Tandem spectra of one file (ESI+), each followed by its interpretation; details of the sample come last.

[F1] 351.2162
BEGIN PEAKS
mz:79.0544 ab:356 "C6H7+"
mz:81.0700 ab:514 "C6H9+"
mz:91.0542 ab:360 "C7H7+"
mz:93.0699 ab:535 "C7H9+"
mz:95.0491 ab:252 "C6H7O+"
mz:95.0855 ab:444 "C7H11+"
mz:97.1011 ab:299 "C7H13+"
mz:99.0804 ab:636 "C6H11O+"
mz:105.0698 ab:259 "C8H9+"
mz:107.0855 ab:432 "C8H11+"
mz:109.0646 ab:215 "C7H9O+"
mz:109.1012 ab:393 "C8H13+"
mz:119.0855 ab:333 "C9H11+"
mz:121.0647 ab:349 "C8H9O+"
mz:121.1011 ab:255 "C9H13+"
mz:123.0803 ab:357 "C8H11O+"
mz:125.0960 ab:241 "C8H13O+"
mz:131.0854 ab:227 "C10H11+"
mz:135.0803 ab:350 "C9H11O+"
mz:149.0596 ab:370 "C9H9O2+"
mz:241.1586 ab:263 "C17H21O+ (C3H10O4 lost)"
mz:259.1697 ab:359 "C17H23O2+ (C3H8O3 lost)"
mz:269.1530 ab:267 "C18H21O2+ (C2H10O3 lost)"
mz:287.1637 ab:999 "C18H23O3+ (C2H8O2 lost)"
mz:305.1750 ab:258 "C18H25O4+ (C2H6O lost)"
mz:315.1951 ab:526 "C20H27O3+ (2 H2O lost)"
mz:333.2053 ab:310 "C20H29O4+ (H2O lost)"
mz:351.2155 ab:882 "C20H31O5+ (precursor)"
END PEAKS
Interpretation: Composition C20H31O5+; not identified further. RT = 10.6 min

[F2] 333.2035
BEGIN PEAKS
mz:91.0542 ab:95 "C7H7+"
mz:92.0574 ab:14
mz:117.0699 ab:31
mz:119.0855 ab:999 "C9H11+"
mz:120.0888 ab:251
mz:212.2372 ab:83
mz:213.2406 ab:40
mz:214.2529 ab:17
mz:333.2033 ab:71 "C18H30NaO4+ (precursor)"
END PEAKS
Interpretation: Likely formula C18H30O4 ([M+Na]+, ion C18H30NaO4+). RT = 10.7 min

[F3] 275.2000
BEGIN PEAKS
mz:79.0544 ab:94 "C6H7+ (C12H20O2 lost)"
mz:81.0700 ab:112 "C6H9+ (C12H18O2 lost)"
mz:83.0856 ab:40 "C6H11+ (C12H16O2 lost)"
mz:91.0542 ab:218 "C7H7+ (C11H20O2 lost)"
mz:93.0699 ab:116 "C7H9+ (C11H18O2 lost)"
mz:95.0855 ab:98 "C7H11+ (C11H16O2 lost)"
mz:105.0699 ab:354 "C8H9+ (C10H18O2 lost)"
mz:107.0855 ab:108 "C8H11+ (C10H16O2 lost)"
mz:109.1011 ab:50 "C8H13+ (C10H14O2 lost)"
mz:117.0698 ab:67 "C9H9+ (C9H18O2 lost)"
mz:119.0856 ab:249 "C9H11+ (C9H16O2 lost)"
mz:121.1013 ab:71 "C9H13+ (C9H14O2 lost)"
mz:131.0855 ab:114 "C10H11+ (C8H16O2 lost)"
mz:133.1012 ab:280 "C10H13+ (C8H14O2 lost)"
mz:135.1170 ab:48 "C10H15+ (C8H12O2 lost)"
mz:143.0854 ab:28 "C11H11+ (C7H16O2 lost)"
mz:145.1011 ab:148 "C11H13+ (C7H14O2 lost)"
mz:147.1168 ab:280 "C11H15+ (C7H12O2 lost)"
mz:149.0959 ab:52 "C10H13O+ (C8H14O lost)"
mz:157.1011 ab:38 "C12H13+ (C6H14O2 lost)"
mz:159.1168 ab:113 "C12H15+ (C6H12O2 lost)"
mz:161.1327 ab:65 "C12H17+ (C6H10O2 lost)"
mz:163.1122 ab:40 "C11H15O+ (C7H12O lost)"
mz:173.1322 ab:55 "C13H17+ (C5H10O2 lost)"
mz:197.1318 ab:29 "C15H17+ (C3H10O2 lost)"
mz:239.1794 ab:43 "C18H23+ (2 H2O lost)"
mz:257.1896 ab:87 "C18H25O+ (H2O lost)"
mz:275.2002 ab:999 "C18H27O2+ (precursor)"
END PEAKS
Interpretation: Composition C18H27O2+; not identified further. Likely class: Fatty Acyls. Possibly formed in the source. RT = 10.6 min

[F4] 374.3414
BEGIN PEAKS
mz:79.0544 ab:9
mz:91.0543 ab:16 "C7H7+"
mz:95.0490 ab:6
mz:95.0855 ab:6
mz:105.0699 ab:297 "C8H9+"
mz:106.0650 ab:6
mz:133.0648 ab:326 "C9H9O+"
mz:160.0427 ab:10
mz:178.1232 ab:7
mz:239.2370 ab:18 "C16H31O+ (C9H13N lost)"
mz:240.2686 ab:232 "C16H34N+ (C9H10O lost)"
mz:374.3419 ab:999 "C25H44NO+ (precursor)"
END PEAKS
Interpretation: Likely formula C25H44NO ([M]+, ion C25H44NO+). RT = 10.6 min.
Chance of each structure for C25H44NO [M]+: CCCCCCCCCCCCCC[N+](C)(C)Cc1ccc(C(C)=O)cc1 (in silico) (20%) | none of these (80%)

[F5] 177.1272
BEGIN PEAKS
mz:79.0544 ab:179 "C6H7+ (C6H10O lost)"
mz:81.0337 ab:23 "C5H5O+ (C7H12 lost)"
mz:81.0700 ab:241 "C6H9+ (C6H8O lost)"
mz:83.0492 ab:27 "C5H7O+ (C7H10 lost)"
mz:83.0855 ab:23 "C6H11+ (C6H6O lost)"
mz:91.0542 ab:179 "C7H7+ (C5H10O lost)"
mz:93.0699 ab:329 "C7H9+ (C5H8O lost)"
mz:95.0491 ab:71 "C6H7O+ (C6H10 lost)"
mz:95.0854 ab:50 "C7H11+ (C5H6O lost)"
mz:97.0647 ab:71 "C6H9O+ (C6H8 lost)"
mz:105.0699 ab:123 "C8H9+ (C4H8O lost)"
mz:107.0492 ab:16
mz:107.0854 ab:132 "C8H11+ (C4H6O lost)"
mz:109.0648 ab:34 "C7H9O+ (C5H8 lost)"
mz:111.0804 ab:31 "C7H11O+ (C5H6 lost)"
mz:117.0698 ab:167 "C9H9+ (C3H8O lost)"
mz:119.0856 ab:43 "C9H11+ (C3H6O lost)"
mz:121.0647 ab:20 "C8H9O+ (C4H8 lost)"
mz:121.1011 ab:64 "C9H13+ (C3H4O lost)"
mz:131.0855 ab:200 "C10H11+ (C2H6O lost)"
mz:133.1011 ab:291 "C10H13+ (C2H4O lost)"
mz:135.0804 ab:58 "C9H11O+ (C3H6 lost)"
mz:135.1167 ab:84 "C10H15+ (C2H2O lost)"
mz:145.0283 ab:18
mz:149.0964 ab:29 "C10H13O+ (C2H4 lost)"
mz:149.1325 ab:160 "C11H17+ (CO lost)"
mz:159.1169 ab:457 "C12H15+ (H2O lost)"
mz:177.1274 ab:999 "C12H17O+ (precursor)"
END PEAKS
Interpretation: Composition C12H17O+; not identified further. RT = 10.6 min

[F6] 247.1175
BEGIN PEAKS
mz:81.0336 ab:11
mz:85.0648 ab:999 "C5H9O+ (C6H10O5 lost)"
mz:97.0284 ab:402 "C5H5O2+ (C6H14O4 lost)"
mz:99.0439 ab:27
mz:109.0283 ab:24
mz:127.0389 ab:61 "C6H7O3+ (C5H12O3 lost)"
mz:145.0497 ab:19
mz:181.0859 ab:174 "C10H13O3+ (CH6O3 lost)"
mz:247.1164 ab:23 "C11H19O6+ (precursor)"
END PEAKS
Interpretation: Composition C11H19O6+; not identified further. RT = 10.6 min

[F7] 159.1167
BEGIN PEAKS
mz:71.9296 ab:8
mz:76.9332 ab:7
mz:79.0544 ab:55 "C6H7+ (C6H8 lost)"
mz:81.0700 ab:71 "C6H9+ (C6H6 lost)"
mz:91.0542 ab:131 "C7H7+ (C5H8 lost)"
mz:93.0699 ab:25 "C7H9+ (C5H6 lost)"
mz:105.0699 ab:131 "C8H9+ (C4H6 lost)"
mz:114.0373 ab:6
mz:115.0541 ab:17
mz:116.0621 ab:9
mz:117.0698 ab:397 "C9H9+ (C3H6 lost)"
mz:117.9594 ab:15
mz:118.0779 ab:10
mz:119.0854 ab:11
mz:128.9506 ab:6
mz:129.0697 ab:23 "C10H9+ (C2H6 lost)"
mz:130.0778 ab:25
mz:130.9662 ab:6
mz:131.0855 ab:546 "C10H11+ (C2H4 lost)"
mz:144.0936 ab:29
mz:148.9769 ab:11
mz:157.1012 ab:24
mz:159.1169 ab:999 "C12H15+ (precursor)"
END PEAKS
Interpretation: Composition C12H15+; not identified further. Possibly formed in the source. RT = 10.6 min

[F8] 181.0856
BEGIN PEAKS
mz:79.0543 ab:62 "C6H7+ (C4H6O3 lost)"
mz:81.0699 ab:69 "C6H9+ (C4H4O3 lost)"
mz:83.0493 ab:87 "C5H7O+ (C5H6O2 lost)"
mz:85.0648 ab:999 "C5H9O+ (C5H4O2 lost)"
mz:93.0699 ab:146 "C7H9+ (C3H4O3 lost)"
mz:95.0493 ab:50 "C6H7O+ (C4H6O2 lost)"
mz:95.0855 ab:113 "C7H11+ (C3H2O3 lost)"
mz:97.0284 ab:802 "C5H5O2+ (C5H8O lost)"
mz:97.0647 ab:68 "C6H9O+ (C4H4O2 lost)"
mz:105.0697 ab:37
mz:107.0855 ab:230 "C8H11+ (C2H2O3 lost)"
mz:111.0440 ab:64 "C6H7O2+ (C4H6O lost)"
mz:111.0801 ab:39
mz:116.9718 ab:189
mz:119.0855 ab:32
mz:121.0647 ab:40 "C8H9O+ (C2H4O2 lost)"
mz:121.1011 ab:184
mz:123.0804 ab:147 "C8H11O+ (C2H2O2 lost)"
mz:125.0597 ab:192 "C7H9O2+ (C3H4O lost)"
mz:135.0803 ab:96 "C9H11O+ (CH2O2 lost)"
mz:135.1167 ab:287
mz:139.0753 ab:99 "C8H11O2+ (C2H2O lost)"
mz:139.9878 ab:44
mz:145.1011 ab:105
mz:163.0389 ab:44
mz:163.0758 ab:42 "C10H11O2+ (H2O lost)"
mz:163.1117 ab:443
mz:181.0859 ab:44 "C10H13O3+ (precursor)"
END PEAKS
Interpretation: Composition C10H13O3+; not identified further. RT = 10.7 min

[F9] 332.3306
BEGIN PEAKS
mz:91.0542 ab:79 "C7H7+"
mz:117.0699 ab:32
mz:119.0855 ab:999 "C9H11+"
mz:212.2373 ab:101 "C14H30N+ (C9H12 lost)"
mz:214.2528 ab:19
mz:332.3308 ab:376 "C23H42N+ (precursor)"
END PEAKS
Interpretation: Composition C23H42N+; not identified further. Likely class: Benzene and substituted derivatives. RT = 10.7 min

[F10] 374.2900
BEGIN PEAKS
mz:71.0494 ab:234 "C4H7O+"
mz:79.0544 ab:733 "C6H7+"
mz:81.0337 ab:201 "C5H5O+"
mz:81.0700 ab:854 "C6H9+"
mz:83.0857 ab:271 "C6H11+"
mz:85.0649 ab:916 "C5H9O+"
mz:91.0542 ab:465 "C7H7+"
mz:93.0699 ab:999 "C7H9+"
mz:95.0856 ab:546 "C7H11+"
mz:97.1012 ab:399 "C7H13+"
mz:105.0699 ab:634 "C8H9+"
mz:107.0855 ab:805 "C8H11+"
mz:109.1011 ab:619 "C8H13+"
mz:119.0854 ab:332 "C9H11+"
mz:121.1012 ab:882 "C9H13+"
mz:123.1169 ab:300 "C9H15+"
mz:125.0962 ab:431 "C8H13O+"
mz:127.0390 ab:984 "C6H7O3+"
mz:128.0423 ab:494
mz:133.0648 ab:673 "C9H9O+"
mz:133.1011 ab:211 "C10H13+"
mz:155.1067 ab:221 "C9H15O2+"
mz:167.1431 ab:916 "C11H19O+"
mz:173.1174 ab:881 "C9H17O3+"
mz:189.1119 ab:344 "C9H17O4+ (C11H23NO lost)"
mz:239.2370 ab:790 "C16H31O+ (C4H9NO4 lost)"
mz:240.2679 ab:367 "C16H34N+ (C4H6O5 lost)"
mz:275.2001 ab:841 "C18H27O2+ (C2H13NO3 lost)"
END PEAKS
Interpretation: Composition C20H40NO5+; not identified further. RT = 10.7 min

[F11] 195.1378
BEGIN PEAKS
mz:79.0544 ab:370 "C6H7+ (C6H12O2 lost)"
mz:81.0336 ab:105 "C5H5O+ (C7H14O lost)"
mz:81.0700 ab:999 "C6H9+ (C6H10O2 lost)"
mz:83.0492 ab:149 "C5H7O+ (C7H12O lost)"
mz:83.0856 ab:129 "C6H11+ (C6H8O2 lost)"
mz:91.0542 ab:277 "C7H7+ (C5H12O2 lost)"
mz:93.0699 ab:710 "C7H9+ (C5H10O2 lost)"
mz:95.0491 ab:98 "C6H7O+ (C6H12O lost)"
mz:95.0855 ab:479 "C7H11+ (C5H8O2 lost)"
mz:97.0648 ab:153 "C6H9O+ (C6H10O lost)"
mz:105.0698 ab:130 "C8H9+ (C4H10O2 lost)"
mz:107.0854 ab:368 "C8H11+ (C4H8O2 lost)"
mz:109.0648 ab:80 "C7H9O+ (C5H10O lost)"
mz:109.1012 ab:157 "C8H13+ (C4H6O2 lost)"
mz:111.0804 ab:156 "C7H11O+ (C5H8O lost)"
mz:117.0698 ab:139 "C9H9+ (C3H10O2 lost)"
mz:121.0648 ab:85 "C8H9O+ (C4H10O lost)"
mz:121.1011 ab:188 "C9H13+ (C3H6O2 lost)"
mz:131.0855 ab:146 "C10H11+ (C2H8O2 lost)"
mz:133.1011 ab:236 "C10H13+ (C2H6O2 lost)"
mz:135.0804 ab:87 "C9H11O+ (C3H8O lost)"
mz:135.1167 ab:495 "C10H15+ (C2H4O2 lost)"
mz:137.0961 ab:83 "C9H13O+ (C3H6O lost)"
mz:149.1324 ab:374 "C11H17+ (CH2O2 lost)"
mz:153.0910 ab:90 "C9H13O2+ (C3H6 lost)"
mz:159.1169 ab:317 "C12H15+ (2 H2O lost)"
mz:177.1275 ab:221 "C12H17O+ (H2O lost)"
mz:195.1381 ab:346 "C12H19O2+ (precursor)"
END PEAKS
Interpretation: Composition C12H19O2+; not identified further. Possibly formed in the source. RT = 10.7 min

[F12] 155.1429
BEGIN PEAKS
mz:71.0494 ab:999 "C4H7O+ (C6H12 lost)"
mz:72.9374 ab:133
mz:79.0544 ab:24
mz:81.0700 ab:236 "C6H9+ (C4H10O lost)"
mz:85.0648 ab:10
mz:90.9476 ab:38
mz:95.0856 ab:21
mz:109.1012 ab:33
mz:113.9637 ab:131
mz:123.1168 ab:11
mz:131.9743 ab:70
END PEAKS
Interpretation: Likely formula C10H18O ([M+H]+, ion C10H19O+). RT = 10.6 min.
Chance of each structure for C10H18O [M+H]+: dec-3-en-2-one, CCCCCCC=CC(C)=O (36%) | dec-2-enal, CCCCCCCC=CC=O (8%) | Linalool, C=CC(C)(O)CCC=C(C)C (8%) | none of these (48%)

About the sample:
Sample origin: Solanum lycopersicum
Mass spectrometer: Q Exactive
Sample metadata: material: Seedling; extract: methanol-water (1:1); time: 1 days post planting; method: Scherzo column, positive ESI, Q Exactive
Dataset: Tomato Endophyte Positive Mode
